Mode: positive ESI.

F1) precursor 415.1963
81.0336 : 35 (C5H5O+); 85.0285 : 44 (C4H5O2+); 91.0543 : 88 (C7H7+); 97.0285 : 32 (C5H5O2+); 119.0856 : 38 (C9H11+); 133.1013 : 100 (C10H13+); 149.0962 : 34 (C10H13O+); 161.0961 : 59 (C11H13O+); 179.1068 : 35 (C11H15O2+); 253.1435 : 38 (C14H21O4+)
Interpretation: Ion formula C20H31O9+; adduct and structure open. Estimated probability 0.98. RT 335 s.

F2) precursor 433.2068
81.0335 : 8 (C5H5O+); 91.0542 : 30 (C7H7+); 117.0699 : 12 (C9H9+); 119.0856 : 18 (C9H11+); 133.1012 : 45 (C10H13+); 143.0856 : 7 (C11H11+); 149.0961 : 10 (C10H13O+); 161.0961 : 43 (C11H13O+); 179.1067 : 31 (C11H15O2+); 253.1434 : 100 (C14H21O4+)
Interpretation: Likely formula C20H32O10 ([M+H]+, ion C20H33O10+). Estimated probability 0.96. RT 334 s.

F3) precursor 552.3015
81.0699 : 31 (C6H9+); 143.0704 : 49 (C7H11O3+); 153.0911 : 62 (C9H13O2+); 165.0910 : 55 (C10H13O2+); 199.1482 : 34 (C15H19+); 217.1587 : 58 (C15H21O+); 245.1536 : 100 (C16H21O2+); 263.1642 : 75 (C16H23O3+); 337.2010 : 59; 355.2116 : 60 (C19H31O6+)
Interpretation: Likely formula C25H42O12 ([M+NH4]+, ion C25H46NO12+). Estimated probability 0.99. RT 336 s.

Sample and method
Species: Arabidopsis thaliana
Instrument: Q Exactive
Genotype: wild type (Columbia)
Data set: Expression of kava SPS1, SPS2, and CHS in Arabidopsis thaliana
Keywords: kava, Piper methysticum
Accession: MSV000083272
